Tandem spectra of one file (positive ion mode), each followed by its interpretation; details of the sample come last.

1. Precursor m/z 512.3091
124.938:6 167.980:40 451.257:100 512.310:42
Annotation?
No annotation. RT 409 s.

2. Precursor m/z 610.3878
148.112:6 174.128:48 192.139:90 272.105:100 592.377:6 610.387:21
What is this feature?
Formula only (level 4): C33H56NO7P, [M+H]+. RT 410 s.
Fragment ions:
148.112: C10H14N+
174.128: C12H16N+
192.139: C12H18NO+
272.105: C12H19NO4P+
592.377: C33H55NO6P+ (H2O lost)
610.387: C33H57NO7P+ (precursor)

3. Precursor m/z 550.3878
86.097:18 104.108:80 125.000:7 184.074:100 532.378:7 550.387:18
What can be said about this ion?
Fragments are those of a lysophosphatidylcholine. Mass fits LPC 20:1, C28H56NO7P, as [M+H]+. RT 411 s.
Fragment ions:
86.097: C5H12N+
104.108: C5H14NO+
125.000: C2H6O4P+
184.074: C5H15NO4P+
532.378: C28H55NO6P+ (H2O lost)
550.387: C28H57NO7P+ (precursor)

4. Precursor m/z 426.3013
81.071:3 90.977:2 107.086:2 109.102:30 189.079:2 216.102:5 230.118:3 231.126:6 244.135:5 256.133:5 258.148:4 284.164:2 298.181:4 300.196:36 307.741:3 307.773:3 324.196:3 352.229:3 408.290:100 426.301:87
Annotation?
The ion is C27H40NO3+. RT 416 s.
Fragment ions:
109.102: C8H13+
216.102: C13H14NO2+
244.135: C15H18NO2+ (C12H22O lost)
300.196: C19H26NO2+ (C8H14O lost)
408.290: C27H38NO2+ (H2O lost)
426.301: C27H40NO3+ (precursor)

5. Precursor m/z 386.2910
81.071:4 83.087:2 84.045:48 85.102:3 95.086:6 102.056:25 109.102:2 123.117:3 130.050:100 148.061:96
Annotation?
C21H39NO5, [M+H]+, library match (level 2). SMILES CCCCCCCCCCCCCCCC(=O)NC(CCC(=O)O)C(=O)O Chain, branch and double-bond positions are not determined. RT 418 s.
Fragment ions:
81.071: C6H9+
83.087: C6H11+
84.045: C4H6NO+
85.102: C6H13+
95.086: C7H11+
102.056: C4H8NO2+
109.102: C8H13+
123.117: C9H15+
130.050: C5H8NO3+
148.061: C5H10NO4+

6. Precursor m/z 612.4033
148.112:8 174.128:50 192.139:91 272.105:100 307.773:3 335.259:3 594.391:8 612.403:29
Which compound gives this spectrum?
Ion C33H59NO7P+; neutral C33H58NO7P, RDBE 6; structure open. RT 462 s.
Fragment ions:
148.112: C10H14N+
174.128: C12H16N+
192.139: C12H18NO+
272.105: C12H19NO4P+
612.403: C33H59NO7P+ (precursor)

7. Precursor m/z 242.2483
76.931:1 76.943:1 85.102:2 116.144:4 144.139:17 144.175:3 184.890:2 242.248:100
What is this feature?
The ion is C15H32NO+. RT 465 s.
Possible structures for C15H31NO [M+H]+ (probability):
N-heptyloctanamide, CCCCCCCNC(=O)CCCCCCC: 11%
N-tridecylacetamide, CCCCCCCCCCCCCNC(C)=O: 6%
N-(propan-2-yl)dodecanamide, CCCCCCCCCCCC(=O)NC(C)C: 4%
something else: 79%
Fragment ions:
85.102: C6H13+ (C9H19NO lost)
116.144: C7H18N+ (C8H14O lost)
144.139: C8H18NO+ (C7H14 lost)
144.175: C9H22N+ (C6H10O lost)
242.248: C15H32NO+ (precursor)

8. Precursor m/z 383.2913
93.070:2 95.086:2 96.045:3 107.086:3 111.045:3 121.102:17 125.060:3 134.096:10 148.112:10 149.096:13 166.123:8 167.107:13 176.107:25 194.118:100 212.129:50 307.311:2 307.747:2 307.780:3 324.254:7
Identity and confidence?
Likely formula C21H35NO4 ([M+NH4]+, ion C21H39N2O4+). RT 467 s.
Fragment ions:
121.102: C9H13+
134.096: C9H12N+
148.112: C10H14N+
149.096: C10H13O+
166.123: C10H16NO+
167.107: C10H15O2+
176.107: C11H14NO+
194.118: C11H16NO2+ (C10H23NO2 lost)
212.129: C11H18NO3+ (C10H21NO lost)
324.254: C19H34NO3+ (C2H5NO lost)

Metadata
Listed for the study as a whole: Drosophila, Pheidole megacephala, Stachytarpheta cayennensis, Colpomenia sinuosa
Acquired on: Q Exactive
Preparation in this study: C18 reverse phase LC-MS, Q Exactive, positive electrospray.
This injection: extract: methanol-water (4:1); material: insect; latitude and longitude as deposited: 21.63 N, 158.04 W; method: C18 reverse phase, positive mode, Q Exactive
Study: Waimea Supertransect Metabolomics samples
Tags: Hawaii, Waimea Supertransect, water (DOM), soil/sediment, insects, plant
